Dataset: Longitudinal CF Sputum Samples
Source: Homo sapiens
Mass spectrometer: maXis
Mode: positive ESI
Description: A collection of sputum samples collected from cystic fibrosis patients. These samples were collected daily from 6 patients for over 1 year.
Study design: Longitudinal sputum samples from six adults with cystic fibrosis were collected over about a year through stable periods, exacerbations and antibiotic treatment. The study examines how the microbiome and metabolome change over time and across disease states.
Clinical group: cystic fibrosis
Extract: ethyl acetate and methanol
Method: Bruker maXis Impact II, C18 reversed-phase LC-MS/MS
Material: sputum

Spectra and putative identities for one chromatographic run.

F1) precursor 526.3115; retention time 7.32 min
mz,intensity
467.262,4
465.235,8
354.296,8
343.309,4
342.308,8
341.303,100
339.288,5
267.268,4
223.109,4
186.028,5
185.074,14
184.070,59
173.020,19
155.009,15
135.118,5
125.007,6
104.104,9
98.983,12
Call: The ion is C24H49NO9P+. Likely class: Glycerophospholipids.
Annotated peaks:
  98.983: H4O4P+
  125.007: C2H5O6+
  155.009: C3H8O5P+
  173.020: C3H10O6P+
  184.070: C9H12O4+•
  186.028: C7H9NO3P+
  339.288: C21H39O3+ (C3H10NO6P lost)
  341.303: C21H41O3+ (C3H8NO6P lost)
  354.296: C21H40NO3+ (C3H9O6P lost)

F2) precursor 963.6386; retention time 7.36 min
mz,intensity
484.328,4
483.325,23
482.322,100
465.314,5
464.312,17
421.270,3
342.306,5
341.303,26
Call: The ion is C46H97N2O14P2+. Likely class: Glycerophospholipids.

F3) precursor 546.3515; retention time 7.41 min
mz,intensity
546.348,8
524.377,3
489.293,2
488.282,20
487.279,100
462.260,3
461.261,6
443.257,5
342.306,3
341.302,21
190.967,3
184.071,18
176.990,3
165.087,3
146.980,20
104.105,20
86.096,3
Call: Tentative: LPC 18:0 (C26H54NO7P, [M+Na]+). Class: lysophosphatidylcholine.
Annotated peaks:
  104.105: C5H14NO+
  146.980: C2H5NaO4P+
  176.990: C3H7NaO5P+
  341.302: C21H41O3+
  487.279: C23H45NaO7P+ (C3H9N lost)
  546.348: C26H54NNaO7P+ (precursor)

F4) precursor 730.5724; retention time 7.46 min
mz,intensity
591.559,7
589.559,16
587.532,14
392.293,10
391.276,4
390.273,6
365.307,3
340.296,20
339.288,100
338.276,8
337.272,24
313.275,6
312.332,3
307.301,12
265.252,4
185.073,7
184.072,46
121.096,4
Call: The ion is C41H81NO7P+. Likely class: Glycerophospholipids.
Annotated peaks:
  184.072: C5H15NO4P+
  337.272: C21H37O3+
  339.288: C21H39O3+
  340.296: C24H38N+
  392.293: C27H38NO+
  587.532: C39H71O3+ (C2H10NO4P lost)
  589.559: C36H78O3P+ (C5H3NO4 lost)

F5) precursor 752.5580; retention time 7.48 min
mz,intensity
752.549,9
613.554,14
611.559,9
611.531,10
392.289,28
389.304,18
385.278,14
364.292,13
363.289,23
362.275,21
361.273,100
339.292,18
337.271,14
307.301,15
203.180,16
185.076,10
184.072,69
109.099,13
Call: The ion is C41H80NNaO7P+. Likely class: Glycerophospholipids. This ion alone may not settle the call.
Annotated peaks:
  109.099: C8H13+
  337.271: C21H37O3+
  363.289: C26H37N+•
  611.531: C39H72NaO3+ (C2H8NO4P lost)
  752.549: C41H80NNaO7P+ (precursor)

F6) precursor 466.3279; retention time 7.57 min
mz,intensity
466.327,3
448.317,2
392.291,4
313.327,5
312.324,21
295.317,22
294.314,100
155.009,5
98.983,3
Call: The ion is C23H49NO6P+.
Annotated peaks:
  155.009: C3H8O5P+
  294.314: C20H40N+ (C3H9O6P lost)
  312.324: C20H42NO+ (C3H7O5P lost)
  392.291: C20H43NO4P+ (C3H6O2 lost)
  466.327: C23H49NO6P+ (precursor)

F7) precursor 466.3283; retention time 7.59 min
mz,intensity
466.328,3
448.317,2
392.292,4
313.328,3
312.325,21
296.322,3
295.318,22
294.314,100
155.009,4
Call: The ion is C23H49NO6P+. Likely class: Glycerophospholipids.
Annotated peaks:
  155.009: C3H8O5P+
  294.314: C20H40N+ (C3H9O6P lost)
  312.325: C20H42NO+ (C3H7O5P lost)
  466.328: C23H49NO6P+ (precursor)

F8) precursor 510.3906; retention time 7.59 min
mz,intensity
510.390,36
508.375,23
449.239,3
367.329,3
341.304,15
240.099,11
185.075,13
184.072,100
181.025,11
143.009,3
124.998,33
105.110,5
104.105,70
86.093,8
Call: Level 3: C26H56NO6P | [M+H]+ | LPC O-18:0 or isomer. Class: ether lysophosphatidylcholine.
Annotated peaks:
  104.105: C5H14NO+
  124.998: C2H6O4P+
  184.072: C5H15NO4P+
  510.390: C26H57NO6P+ (precursor)

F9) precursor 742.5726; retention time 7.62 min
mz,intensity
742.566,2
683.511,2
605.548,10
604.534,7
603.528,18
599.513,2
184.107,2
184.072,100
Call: ether phosphatidylcholine; PC O-34:3; C42H80NO7P; [M+H]+.
Annotated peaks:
  184.072: C5H15NO4P+
  603.528: C39H71O4+ (C3H10NO3P lost)
  605.548: C39H73O4+ (C3H8NO3P lost)
  742.566: C42H81NO7P+ (precursor)

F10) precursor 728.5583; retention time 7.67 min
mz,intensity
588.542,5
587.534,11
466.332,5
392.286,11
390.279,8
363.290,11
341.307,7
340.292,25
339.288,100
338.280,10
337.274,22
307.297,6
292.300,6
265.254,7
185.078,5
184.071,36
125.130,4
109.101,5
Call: The ion is C41H79NO7P+. Likely class: Glycerophospholipids.
Annotated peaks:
  109.101: C8H13+
  184.071: C5H15NO4P+
  185.078: C9H13O4+
  307.297: C21H39O+
  337.274: C24H35N+•
  339.288: C21H39O3+
  363.290: C26H37N+•
  392.286: C20H43NO4P+
  587.534: C39H71O3+ (C2H8NO4P lost)
  588.542: C35H75NO3P+ (C6H4O4 lost)

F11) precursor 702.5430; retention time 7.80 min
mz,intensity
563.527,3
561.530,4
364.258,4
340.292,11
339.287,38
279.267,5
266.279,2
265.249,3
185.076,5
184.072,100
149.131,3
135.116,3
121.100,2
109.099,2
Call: The ion is C39H77NO7P+.
Annotated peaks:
  184.072: C5H15NO4P+
  279.267: C19H35O+
  339.287: C21H39O3+
  561.530: C34H74O3P+ (C5H3NO4 lost)

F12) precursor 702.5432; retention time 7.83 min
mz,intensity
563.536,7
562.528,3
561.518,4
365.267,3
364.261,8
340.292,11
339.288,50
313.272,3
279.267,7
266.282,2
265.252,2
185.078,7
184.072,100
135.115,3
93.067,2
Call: The ion is C39H77NO7P+. Likely class: Glycerophospholipids.
Annotated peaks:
  184.072: C5H15NO4P+
  279.267: C19H35O+
  339.288: C21H39O3+
  364.261: C25H34NO+
  563.536: C37H71O3+ (C2H6NO4P lost)

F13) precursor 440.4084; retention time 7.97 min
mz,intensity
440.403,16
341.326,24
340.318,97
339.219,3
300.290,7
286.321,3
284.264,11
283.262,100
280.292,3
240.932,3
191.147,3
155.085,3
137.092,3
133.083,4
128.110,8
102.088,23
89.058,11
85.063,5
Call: C27H54NO3+; most likely C27H53NO3 as [M+H]+. No structure assigned. Likely class: Fatty Acyls.
Candidates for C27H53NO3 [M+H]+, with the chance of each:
  CCCCCCCCCCCCCCCC(=O)OCCN1C(C)(C)CC(O)CC1(C)C (in silico), p=0.21
  none of these, p=0.79
Annotated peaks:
  85.063: C5H9O+
  283.262: C18H35O2+ (C9H19NO lost)
  340.318: C21H42NO2+ (C6H12O lost)
  440.403: C27H54NO3+ (precursor)

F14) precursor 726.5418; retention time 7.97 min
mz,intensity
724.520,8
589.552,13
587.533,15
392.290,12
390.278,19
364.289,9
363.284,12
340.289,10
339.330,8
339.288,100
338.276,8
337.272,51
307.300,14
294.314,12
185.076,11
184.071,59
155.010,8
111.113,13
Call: The ion is C41H77NO7P+. Likely class: Glycerophospholipids.
Annotated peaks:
  184.071: C5H15NO4P+
  294.314: C20H40N+
  337.272: C21H37O3+
  339.288: C21H39O3+
  363.284: C23H39O3+
  390.278: C27H36NO+
  587.533: C39H71O3+ (C2H6NO4P lost)
  589.552: C39H73O3+ (C2H4NO4P lost)

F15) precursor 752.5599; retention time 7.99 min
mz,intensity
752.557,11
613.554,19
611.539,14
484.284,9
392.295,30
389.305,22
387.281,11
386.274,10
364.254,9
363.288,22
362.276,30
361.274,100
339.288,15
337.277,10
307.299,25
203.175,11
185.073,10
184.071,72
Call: The ion is C43H79NO7P+. Likely class: Glycerophospholipids.
Annotated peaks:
  184.071: C5H15NO4P+
  361.274: C26H35N+•
  363.288: C23H39O3+
  389.305: C28H39N+•
  613.554: C41H73O3+ (C2H6NO4P lost)
  752.557: C43H79NO7P+ (precursor)

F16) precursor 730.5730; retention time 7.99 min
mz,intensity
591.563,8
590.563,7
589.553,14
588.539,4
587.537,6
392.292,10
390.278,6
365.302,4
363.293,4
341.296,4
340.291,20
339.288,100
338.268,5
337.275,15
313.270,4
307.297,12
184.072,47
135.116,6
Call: The ion is C41H81NO7P+. Likely class: Glycerophospholipids.
Annotated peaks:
  135.116: C10H15+
  184.072: C5H15NO4P+
  307.297: C21H39O+
  313.270: C19H37O3+
  337.275: C24H35N+•
  338.268: C20H36NO3+
  339.288: C21H39O3+
  365.302: C23H41O3+
  390.278: C27H36NO+
  587.537: C39H71O3+ (C2H10NO4P lost)
  588.539: C35H75NO3P+ (C6H6O4 lost)
  589.553: C39H73O3+ (C2H8NO4P lost)
  591.563: C39H75O3+ (C2H6NO4P lost)

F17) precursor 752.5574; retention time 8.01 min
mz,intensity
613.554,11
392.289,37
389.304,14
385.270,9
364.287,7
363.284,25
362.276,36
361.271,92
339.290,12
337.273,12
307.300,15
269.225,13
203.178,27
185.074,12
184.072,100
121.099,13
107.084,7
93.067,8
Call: The ion is C43H79NO7P+.
Annotated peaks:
  107.084: C8H11+
  121.099: C9H13+
  184.072: C5H15NO4P+
  203.178: C15H23+
  269.225: C20H29+
  337.273: C24H35N+•
  339.290: C24H37N+•
  361.271: C23H37O3+
  363.284: C23H39O3+
  613.554: C41H73O3+ (C2H6NO4P lost)

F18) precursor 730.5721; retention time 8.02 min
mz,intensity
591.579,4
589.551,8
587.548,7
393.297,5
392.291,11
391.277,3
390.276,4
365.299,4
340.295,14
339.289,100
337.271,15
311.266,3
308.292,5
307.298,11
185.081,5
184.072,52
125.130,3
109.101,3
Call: The ion is C41H81NO7P+. Likely class: Glycerophospholipids.
Annotated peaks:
  184.072: C5H15NO4P+
  307.298: C21H39O+
  308.292: C20H38NO+
  337.271: C21H37O3+
  390.276: C27H36NO+
  393.297: C24H41O4+
  587.548: C36H76O3P+ (C5H5NO4 lost)
  589.551: C39H73O3+ (C2H8NO4P lost)

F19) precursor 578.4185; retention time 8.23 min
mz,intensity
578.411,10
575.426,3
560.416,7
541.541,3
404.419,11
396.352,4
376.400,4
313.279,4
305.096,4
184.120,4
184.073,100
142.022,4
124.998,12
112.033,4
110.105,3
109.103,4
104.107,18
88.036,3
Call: Fragments are those of a lysophosphatidylcholine. Mass fits LPC 22:1, C30H60NO7P, as [M+H]+.
Annotated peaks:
  104.107: C5H14NO+
  124.998: C2H6O4P+
  184.073: C5H15NO4P+
  404.419: C28H54N+ (C2H7O7P lost)
  578.411: C30H61NO7P+ (precursor)

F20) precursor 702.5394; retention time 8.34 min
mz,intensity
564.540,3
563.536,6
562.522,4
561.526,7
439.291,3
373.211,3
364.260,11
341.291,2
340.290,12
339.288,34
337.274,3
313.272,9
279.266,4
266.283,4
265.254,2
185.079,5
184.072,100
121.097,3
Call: The ion is C39H77NO7P+. Likely class: Glycerophospholipids.
Annotated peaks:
  184.072: C5H15NO4P+
  185.079: C9H13O4+
  279.266: C19H35O+
  313.272: C19H37O3+
  339.288: C21H39O3+
  563.536: C37H71O3+ (C2H6NO4P lost)

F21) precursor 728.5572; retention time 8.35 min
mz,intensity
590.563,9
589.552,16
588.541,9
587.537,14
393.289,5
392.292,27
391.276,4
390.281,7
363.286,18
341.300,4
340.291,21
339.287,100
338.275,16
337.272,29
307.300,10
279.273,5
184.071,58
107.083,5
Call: The ion is C41H79NO7P+. Likely class: Glycerophospholipids.
Annotated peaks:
  184.071: C5H15NO4P+
  337.272: C21H37O3+
  339.287: C21H39O3+
  341.300: C21H41O3+
  363.286: C23H39O3+
  587.537: C39H71O3+ (C2H8NO4P lost)
  588.541: C35H75NO3P+ (C6H4O4 lost)
  589.552: C39H73O3+ (C2H6NO4P lost)

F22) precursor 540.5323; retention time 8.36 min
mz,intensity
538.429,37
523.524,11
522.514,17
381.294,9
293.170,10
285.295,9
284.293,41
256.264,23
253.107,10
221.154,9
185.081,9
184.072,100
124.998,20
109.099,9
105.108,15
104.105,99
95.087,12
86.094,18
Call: No annotation.

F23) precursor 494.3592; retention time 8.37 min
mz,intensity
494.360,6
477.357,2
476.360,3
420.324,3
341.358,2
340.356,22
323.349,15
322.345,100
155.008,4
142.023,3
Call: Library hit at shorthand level: LPE O-20:1 | C25H52NO6P | [M+H]+.
Annotated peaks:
  155.008: C3H8O5P+
  322.345: C22H44N+ (C3H9O6P lost)
  340.356: C22H46NO+ (C3H7O5P lost)
  494.360: C25H53NO6P+ (precursor)

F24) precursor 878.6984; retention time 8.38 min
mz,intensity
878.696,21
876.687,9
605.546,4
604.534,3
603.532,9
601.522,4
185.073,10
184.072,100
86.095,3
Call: Lipid: PC O-44:5 (C52H96NO7P, [M+H]+).
Annotated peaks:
  184.072: C5H15NO4P+
  603.532: C39H71O4+
  878.696: C52H97NO7P+ (precursor)

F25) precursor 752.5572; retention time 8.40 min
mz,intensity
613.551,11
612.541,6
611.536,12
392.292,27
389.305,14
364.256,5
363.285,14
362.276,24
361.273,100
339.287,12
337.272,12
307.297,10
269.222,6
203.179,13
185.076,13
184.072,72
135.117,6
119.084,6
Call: The ion is C43H79NO7P+.
Annotated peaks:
  119.084: C9H11+
  184.072: C5H15NO4P+
  203.179: C15H23+
  307.297: C21H39O+
  337.272: C21H37O3+
  339.287: C21H39O3+
  363.285: C23H39O3+
  364.256: C18H39NO4P+
  389.305: C28H39N+•
  392.292: C27H38NO+
  611.536: C41H71O3+ (C2H8NO4P lost)
  612.541: C37H75NO3P+ (C6H4O4 lost)
  613.551: C41H73O3+ (C2H6NO4P lost)

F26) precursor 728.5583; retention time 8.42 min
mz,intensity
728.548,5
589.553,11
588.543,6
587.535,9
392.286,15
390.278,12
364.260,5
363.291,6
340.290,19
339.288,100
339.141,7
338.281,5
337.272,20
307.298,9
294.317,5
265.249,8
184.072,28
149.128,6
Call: The ion is C41H79NO7P+.
Annotated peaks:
  184.072: C5H15NO4P+
  265.249: C18H33O+
  307.298: C21H39O+
  337.272: C21H37O3+
  390.278: C27H36NO+
  392.286: C24H40O4+•
  587.535: C39H71O3+ (C2H8NO4P lost)
  588.543: C35H75NO3P+ (C6H4O4 lost)
  589.553: C39H73O3+ (C2H6NO4P lost)
  728.548: C41H79NO7P+ (precursor)

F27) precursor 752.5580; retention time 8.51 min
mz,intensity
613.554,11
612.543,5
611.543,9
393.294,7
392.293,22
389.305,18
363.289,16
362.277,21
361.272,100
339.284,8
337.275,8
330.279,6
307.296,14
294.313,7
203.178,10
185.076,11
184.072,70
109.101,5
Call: The ion is C41H80NNaO7P+. Likely class: Glycerophospholipids. This ion alone may not settle the call.
Annotated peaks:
  109.101: C8H13+
  203.178: C15H23+
  294.313: C20H40N+
  361.272: C23H37O3+
  389.305: C28H39N+•
  392.293: C27H38NO+

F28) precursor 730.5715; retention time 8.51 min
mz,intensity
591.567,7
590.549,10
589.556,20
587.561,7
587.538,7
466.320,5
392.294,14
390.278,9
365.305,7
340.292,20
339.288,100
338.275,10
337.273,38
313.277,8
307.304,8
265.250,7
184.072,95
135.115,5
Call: The ion is C41H81NO7P+. Likely class: Glycerophospholipids.
Annotated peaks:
  135.115: C10H15+
  184.072: C5H15NO4P+
  265.250: C18H33O+
  390.278: C27H36NO+
  587.538: C39H71O3+ (C2H10NO4P lost)
  591.567: C39H75O3+ (C2H6NO4P lost)

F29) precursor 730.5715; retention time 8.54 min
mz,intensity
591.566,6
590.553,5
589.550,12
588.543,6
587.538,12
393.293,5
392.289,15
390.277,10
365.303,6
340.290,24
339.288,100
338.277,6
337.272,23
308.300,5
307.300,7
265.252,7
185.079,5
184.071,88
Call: The ion is C41H81NO7P+. Likely class: Glycerophospholipids.
Annotated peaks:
  184.071: C5H15NO4P+
  185.079: C9H13O4+
  337.272: C21H37O3+
  339.288: C21H39O3+
  365.303: C23H41O3+
  390.277: C27H36NO+
  587.538: C39H71O3+ (C2H10NO4P lost)
  589.550: C39H73O3+ (C2H8NO4P lost)
  591.566: C39H75O3+ (C2H6NO4P lost)
